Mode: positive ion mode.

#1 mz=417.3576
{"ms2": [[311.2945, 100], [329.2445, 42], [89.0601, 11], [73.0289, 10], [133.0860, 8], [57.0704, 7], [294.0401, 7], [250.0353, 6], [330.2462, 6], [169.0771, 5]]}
C24H49O5+; most likely C24H48O5 as [M+H]+. No structure assigned. (p = 0.94). It comes off at 8.7 min.
Peak formulas, by exact mass: 311.2945 C20H39O2+; 73.0289 C3H5O2+; 57.0704 C4H9+
Candidates for C24H48O5 [M+H]+, with the chance of each: 2-[2-(2-hydroxyethoxy)ethoxy]ethyl octadecanoate, CCCCCCCCCCCCCCCCCC(=O)OCCOCCOCCO 50%; 2-[2-(2-hydroxyethoxy)ethoxy]ethyl 16-methylheptadecanoate, CC(C)CCCCCCCCCCCCCCC(=O)OCCOCCOCCO 19%; not listed 31%

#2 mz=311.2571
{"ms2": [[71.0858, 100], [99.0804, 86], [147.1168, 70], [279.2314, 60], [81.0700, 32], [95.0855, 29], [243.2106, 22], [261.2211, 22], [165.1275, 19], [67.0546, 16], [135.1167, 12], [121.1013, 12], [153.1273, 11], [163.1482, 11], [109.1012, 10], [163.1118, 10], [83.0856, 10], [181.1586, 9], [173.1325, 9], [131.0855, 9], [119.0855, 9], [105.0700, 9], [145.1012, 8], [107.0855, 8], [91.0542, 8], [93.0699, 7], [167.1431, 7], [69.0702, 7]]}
Composition C19H35O3+; not identified further. (p = 1.00). It comes off at 7.6 min.
Peak formulas, by exact mass: 279.2314 C18H31O2+ (CH4O lost); 261.2211 C18H29O+ (CH6O2 lost); 243.2106 C18H27+ (CH8O3 lost); 181.1586 C12H21O+; 167.1431 C11H19O+; 165.1275 C11H17O+; 163.1482 C12H19+; 163.1118 C11H15O+; 153.1273 C10H17O+; 147.1168 C11H15+; 145.1012 C11H13+; 135.1167 C10H15+; 131.0855 C10H11+; 119.0855 C9H11+; 109.1012 C8H13+; 107.0855 C8H11+; 105.0700 C8H9+; 99.0804 C6H11O+; 95.0855 C7H11+; 93.0699 C7H9+; 91.0542 C7H7+; 83.0856 C6H11+; 81.0700 C6H9+; 71.0858 C5H11+; 69.0702 C5H9+; 67.0546 C5H7+

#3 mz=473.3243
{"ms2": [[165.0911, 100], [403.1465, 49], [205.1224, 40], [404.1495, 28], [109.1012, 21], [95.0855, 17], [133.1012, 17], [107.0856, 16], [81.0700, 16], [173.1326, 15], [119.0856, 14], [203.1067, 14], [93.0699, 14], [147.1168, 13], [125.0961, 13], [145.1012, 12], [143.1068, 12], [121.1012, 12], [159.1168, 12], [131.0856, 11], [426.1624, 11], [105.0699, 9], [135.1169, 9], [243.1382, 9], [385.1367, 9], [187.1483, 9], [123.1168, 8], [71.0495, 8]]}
Composition C29H45O5+; not identified further. (p = 1.00). It comes off at 5.3 min.
Peak formulas, by exact mass: 243.1382 C16H19O2+; 205.1224 C13H17O2+; 203.1067 C13H15O2+; 187.1483 C14H19+; 173.1326 C13H17+; 165.0911 C10H13O2+; 159.1168 C12H15+; 147.1168 C11H15+; 145.1012 C11H13+; 143.1068 C8H15O2+; 135.1169 C10H15+; 131.0856 C10H11+; 125.0961 C8H13O+; 123.1168 C9H15+; 119.0856 C9H11+; 109.1012 C8H13+; 107.0856 C8H11+; 105.0699 C8H9+; 95.0855 C7H11+; 93.0699 C7H9+; 81.0700 C6H9+; 71.0495 C4H7O+
Candidates for C29H44O5 [M+H]+, with the chance of each: COc1cc(C)c(OC)c(CC=C(C)CC(O)C=C(C)CCCC(C)C(=O)CC2OC2(C)C)c1 5%; COc1cc(C)c(OC)c(CC=C(C)CC(=O)C=C(C)CCCC(C)C(=O)CCC(C)(C)O)c1 4%; COc1cc(C)c(OC)c(CC=C(C)CC(O)C=C(C)CCC=C(C)C2CC(O)C(C)(C)O2)c1 4%; COc1cc(C)c(OC)c(CC=C(C)CC(=O)CC2(C)CCCC2(C)C(=O)CCC(C)(C)O)c1 3%; COc1cc(C)c(OC)c(CC=C(C)CC(=O)C=C(C)CCC=C(C)CCC(O)C(C)(C)O)c1 3%; not listed 81%

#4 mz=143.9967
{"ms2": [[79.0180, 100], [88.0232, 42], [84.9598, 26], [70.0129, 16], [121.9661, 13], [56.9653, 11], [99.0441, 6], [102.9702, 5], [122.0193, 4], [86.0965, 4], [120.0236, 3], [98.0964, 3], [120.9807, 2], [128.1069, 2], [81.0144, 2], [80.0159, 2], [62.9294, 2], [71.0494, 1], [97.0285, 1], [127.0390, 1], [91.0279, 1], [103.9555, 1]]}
No annotation. It comes off at 5.7 min.

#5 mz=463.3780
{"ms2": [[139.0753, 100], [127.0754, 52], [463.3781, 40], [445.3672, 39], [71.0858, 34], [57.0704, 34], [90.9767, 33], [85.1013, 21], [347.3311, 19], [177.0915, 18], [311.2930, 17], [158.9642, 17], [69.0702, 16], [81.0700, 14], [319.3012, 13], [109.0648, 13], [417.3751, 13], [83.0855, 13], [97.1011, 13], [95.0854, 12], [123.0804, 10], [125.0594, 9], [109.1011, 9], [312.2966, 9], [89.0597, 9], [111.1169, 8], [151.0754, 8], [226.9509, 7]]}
Composition C29H51O4+; not identified further. (p = 0.98). It comes off at 9.0 min.
Peak formulas, by exact mass: 463.3781 C29H51O4+ precursor; 445.3672 C29H49O3+ (H2O lost); 417.3751 C28H49O2+ (CH2O2 lost); 347.3311 C24H43O+; 319.3012 C22H39O+; 311.2930 C20H39O2+; 177.0915 C11H13O2+; 151.0754 C9H11O2+; 139.0753 C8H11O2+; 127.0754 C7H11O2+; 125.0594 C7H9O2+; 123.0804 C8H11O+; 111.1169 C8H15+; 109.1011 C8H13+; 109.0648 C7H9O+; 97.1011 C7H13+; 95.0854 C7H11+; 85.1013 C6H13+; 83.0855 C6H11+; 81.0700 C6H9+; 71.0858 C5H11+; 69.0702 C5H9+; 57.0704 C4H9+

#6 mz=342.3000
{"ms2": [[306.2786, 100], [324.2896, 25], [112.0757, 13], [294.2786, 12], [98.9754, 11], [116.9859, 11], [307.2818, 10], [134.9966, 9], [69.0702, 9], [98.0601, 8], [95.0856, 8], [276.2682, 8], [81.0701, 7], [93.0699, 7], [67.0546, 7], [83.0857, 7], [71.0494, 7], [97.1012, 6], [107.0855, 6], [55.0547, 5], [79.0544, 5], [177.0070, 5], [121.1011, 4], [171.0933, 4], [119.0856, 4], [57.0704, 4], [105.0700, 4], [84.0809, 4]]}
C20H40NO3+; most likely C20H39NO3 as [M+H]+. No structure assigned. (p = 0.91). It comes off at 6.0 min.
Peak formulas, by exact mass: 324.2896 C20H38NO2+ (H2O lost); 306.2786 C20H36NO+ (2 H2O lost); 294.2786 C19H36NO+ (CH4O2 lost); 276.2682 C19H34N+ (CH6O3 lost); 112.0757 C6H10NO+; 107.0855 C8H11+; 98.0601 C5H8NO+; 97.1012 C7H13+; 95.0856 C7H11+; 93.0699 C7H9+; 83.0857 C6H11+; 81.0701 C6H9+; 79.0544 C6H7+; 71.0494 C4H7O+; 69.0702 C5H9+; 67.0546 C5H7+; 55.0547 C4H7+

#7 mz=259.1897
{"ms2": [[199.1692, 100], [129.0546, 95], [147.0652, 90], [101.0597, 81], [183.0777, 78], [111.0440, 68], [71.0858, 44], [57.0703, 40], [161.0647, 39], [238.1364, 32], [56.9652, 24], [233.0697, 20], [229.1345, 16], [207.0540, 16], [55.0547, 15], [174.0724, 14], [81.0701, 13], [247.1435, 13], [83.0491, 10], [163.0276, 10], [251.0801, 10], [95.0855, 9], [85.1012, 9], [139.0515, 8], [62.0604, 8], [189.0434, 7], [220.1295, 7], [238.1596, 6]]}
C14H27O4+; most likely C14H26O4 as [M+H]+. No structure assigned. (p = 0.96). It comes off at 5.9 min.
Peak formulas, by exact mass: 199.1692 C12H23O2+ (C2H4O2 lost); 147.0652 C6H11O4+; 129.0546 C6H9O3+; 111.0440 C6H7O2+; 101.0597 C5H9O2+; 95.0855 C7H11+; 85.1012 C6H13+; 83.0491 C5H7O+; 81.0701 C6H9+; 71.0858 C5H11+; 57.0703 C4H9+; 55.0547 C4H7+

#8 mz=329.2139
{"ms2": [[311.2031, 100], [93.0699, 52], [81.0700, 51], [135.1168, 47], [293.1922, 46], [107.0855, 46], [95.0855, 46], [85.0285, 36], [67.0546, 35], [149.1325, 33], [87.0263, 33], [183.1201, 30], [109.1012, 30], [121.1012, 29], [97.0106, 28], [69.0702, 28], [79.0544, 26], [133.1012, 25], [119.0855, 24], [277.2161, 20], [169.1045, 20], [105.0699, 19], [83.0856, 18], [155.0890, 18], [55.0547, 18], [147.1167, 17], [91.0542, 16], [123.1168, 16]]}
Precursor ion composition C18H30FO4+; no structure assigned. It comes off at 5.4 min.
Peak formulas, by exact mass: 311.2031 C18H28FO3+ (H2O lost); 293.1922 C18H26FO2+ (2 H2O lost); 149.1325 C11H17+; 147.1167 C11H15+; 135.1168 C10H15+; 123.1168 C9H15+; 119.0855 C9H11+; 109.1012 C8H13+; 107.0855 C8H11+; 105.0699 C8H9+; 95.0855 C7H11+; 93.0699 C7H9+; 91.0542 C7H7+; 85.0285 C4H5O2+; 83.0856 C6H11+; 81.0700 C6H9+; 79.0544 C6H7+; 69.0702 C5H9+; 67.0546 C5H7+; 55.0547 C4H7+

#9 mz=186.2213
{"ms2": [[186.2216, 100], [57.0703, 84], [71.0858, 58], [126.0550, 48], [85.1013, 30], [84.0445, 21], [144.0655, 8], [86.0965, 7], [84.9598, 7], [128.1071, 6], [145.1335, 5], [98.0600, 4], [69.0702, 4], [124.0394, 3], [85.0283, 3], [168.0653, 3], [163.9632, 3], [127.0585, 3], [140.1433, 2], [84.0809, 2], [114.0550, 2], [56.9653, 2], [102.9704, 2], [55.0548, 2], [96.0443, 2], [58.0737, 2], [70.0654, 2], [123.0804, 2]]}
Composition C12H28N+; not identified further. Likely class: Organonitrogen compounds. (p = 0.98). It comes off at 5.5 min.
Peak formulas, by exact mass: 186.2216 C12H28N+ precursor; 86.0965 C5H12N+; 85.1013 C6H13+; 71.0858 C5H11+; 69.0702 C5H9+; 57.0703 C4H9+

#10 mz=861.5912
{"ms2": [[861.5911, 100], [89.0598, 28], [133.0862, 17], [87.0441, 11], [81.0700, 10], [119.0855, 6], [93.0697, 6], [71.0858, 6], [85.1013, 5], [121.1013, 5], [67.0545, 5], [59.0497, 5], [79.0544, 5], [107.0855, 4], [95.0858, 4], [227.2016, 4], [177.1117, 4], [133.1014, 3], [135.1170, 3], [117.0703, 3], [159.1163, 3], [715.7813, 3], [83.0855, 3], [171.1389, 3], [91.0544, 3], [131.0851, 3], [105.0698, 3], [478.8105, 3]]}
C44H86NaO14+; most likely C44H86O14 as [M+Na]+. No structure assigned. Another ion of the same compound would help confirm this. (p = 0.92). It comes off at 8.9 min.
Peak formulas, by exact mass: 861.5911 C44H86NaO14+ precursor; 227.2016 C14H27O2+; 177.1117 C8H17O4+; 171.1389 C10H19O2+; 159.1163 C12H15+; 135.1170 C10H15+; 131.0851 C10H11+; 119.0855 C9H11+; 117.0703 C9H9+; 107.0855 C8H11+; 105.0698 C8H9+; 95.0858 C7H11+; 93.0697 C7H9+; 91.0544 C7H7+; 89.0598 C4H9O2+; 87.0441 C4H7O2+; 85.1013 C6H13+; 83.0855 C6H11+; 81.0700 C6H9+; 79.0544 C6H7+; 71.0858 C5H11+; 67.0545 C5H7+; 59.0497 C3H7O+

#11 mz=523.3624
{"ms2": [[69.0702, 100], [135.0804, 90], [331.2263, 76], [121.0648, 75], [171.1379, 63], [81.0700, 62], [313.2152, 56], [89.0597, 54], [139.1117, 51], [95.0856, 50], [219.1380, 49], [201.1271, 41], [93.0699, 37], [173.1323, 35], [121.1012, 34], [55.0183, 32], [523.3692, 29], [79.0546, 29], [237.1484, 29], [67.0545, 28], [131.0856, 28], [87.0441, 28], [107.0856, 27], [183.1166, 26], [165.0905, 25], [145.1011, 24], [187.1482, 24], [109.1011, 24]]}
Ion formula probably C30H51O7+. (p = 0.63). It comes off at 5.4 min.
Peak formulas, by exact mass: 331.2263 C21H31O3+; 237.1484 C14H21O3+; 219.1380 C14H19O2+; 201.1271 C14H17O+; 187.1482 C14H19+; 183.1166 C14H15+; 173.1323 C13H17+; 171.1379 C10H19O2+; 165.0905 C10H13O2+; 145.1011 C11H13+; 139.1117 C9H15O+; 135.0804 C9H11O+; 131.0856 C10H11+; 121.0648 C8H9O+; 109.1011 C8H13+; 107.0856 C8H11+; 95.0856 C7H11+; 93.0699 C7H9+; 87.0441 C4H7O2+; 81.0700 C6H9+; 79.0546 C6H7+; 69.0702 C5H9+; 67.0545 C5H7+; 55.0183 C3H3O+

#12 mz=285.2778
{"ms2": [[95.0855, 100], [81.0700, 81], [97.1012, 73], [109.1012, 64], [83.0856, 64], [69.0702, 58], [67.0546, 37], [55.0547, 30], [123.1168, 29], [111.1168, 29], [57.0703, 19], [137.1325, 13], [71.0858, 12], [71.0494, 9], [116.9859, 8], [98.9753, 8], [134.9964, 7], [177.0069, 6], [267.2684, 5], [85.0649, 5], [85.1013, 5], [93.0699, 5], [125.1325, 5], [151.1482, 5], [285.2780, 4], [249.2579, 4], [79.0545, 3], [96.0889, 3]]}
Composition C18H37O2+; not identified further. (p = 1.00). It comes off at 6.7 min.
Peak formulas, by exact mass: 285.2780 C18H37O2+ precursor; 267.2684 C18H35O+ (H2O lost); 151.1482 C11H19+; 137.1325 C10H17+; 125.1325 C9H17+; 123.1168 C9H15+; 111.1168 C8H15+; 109.1012 C8H13+; 97.1012 C7H13+; 95.0855 C7H11+; 93.0699 C7H9+; 85.1013 C6H13+; 85.0649 C5H9O+; 83.0856 C6H11+; 81.0700 C6H9+; 71.0858 C5H11+; 71.0494 C4H7O+; 69.0702 C5H9+; 67.0546 C5H7+; 57.0703 C4H9+; 55.0547 C4H7+

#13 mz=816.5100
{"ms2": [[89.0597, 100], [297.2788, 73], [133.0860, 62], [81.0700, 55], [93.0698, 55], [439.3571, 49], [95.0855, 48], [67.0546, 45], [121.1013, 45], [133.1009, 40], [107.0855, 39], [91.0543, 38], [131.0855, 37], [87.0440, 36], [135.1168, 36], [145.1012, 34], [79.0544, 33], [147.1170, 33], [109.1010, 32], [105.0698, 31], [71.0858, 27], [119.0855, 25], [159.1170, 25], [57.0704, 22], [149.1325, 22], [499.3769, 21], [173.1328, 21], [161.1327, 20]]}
C42H74NO14+; most likely C42H70O14 as [M+NH4]+. No structure assigned. (p = 0.82). It comes off at 8.1 min.
Peak formulas, by exact mass: 499.3769 C32H51O4+; 439.3571 C30H47O2+; 297.2788 C19H37O2+; 173.1328 C13H17+; 161.1327 C12H17+; 159.1170 C12H15+; 149.1325 C11H17+; 147.1170 C11H15+; 145.1012 C11H13+; 135.1168 C10H15+; 131.0855 C10H11+; 119.0855 C9H11+; 109.1010 C8H13+; 107.0855 C8H11+; 105.0698 C8H9+; 95.0855 C7H11+; 93.0698 C7H9+; 91.0543 C7H7+; 89.0597 C4H9O2+; 87.0440 C4H7O2+; 81.0700 C6H9+; 79.0544 C6H7+; 71.0858 C5H11+; 67.0546 C5H7+; 57.0704 C4H9+

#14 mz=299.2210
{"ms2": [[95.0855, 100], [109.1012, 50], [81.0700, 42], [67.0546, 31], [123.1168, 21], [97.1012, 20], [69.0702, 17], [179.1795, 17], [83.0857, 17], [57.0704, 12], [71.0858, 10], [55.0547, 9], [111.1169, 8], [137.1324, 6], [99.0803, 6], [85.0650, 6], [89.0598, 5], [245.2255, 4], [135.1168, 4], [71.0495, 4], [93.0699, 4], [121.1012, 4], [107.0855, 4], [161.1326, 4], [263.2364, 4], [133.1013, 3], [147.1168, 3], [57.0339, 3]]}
C17H31O4+; most likely C17H30O4 as [M+H]+. No structure assigned. (p = 0.83). It comes off at 6.9 min.
Peak formulas, by exact mass: 179.1795 C13H23+; 137.1324 C10H17+; 135.1168 C10H15+; 123.1168 C9H15+; 111.1169 C8H15+; 109.1012 C8H13+; 99.0803 C6H11O+; 97.1012 C7H13+; 95.0855 C7H11+; 93.0699 C7H9+; 85.0650 C5H9O+; 83.0857 C6H11+; 81.0700 C6H9+; 71.0858 C5H11+; 71.0495 C4H7O+; 69.0702 C5H9+; 67.0546 C5H7+; 57.0704 C4H9+; 55.0547 C4H7+

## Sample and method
Source: Homo sapiens
Acquired on: Q Exactive
Study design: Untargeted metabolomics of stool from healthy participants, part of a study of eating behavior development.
Extract: ethanol-water (9:1)
Method: C18 RP-UHPLC, Q Exactive, positive mode
Clinical group: healthy
Material: stool
Data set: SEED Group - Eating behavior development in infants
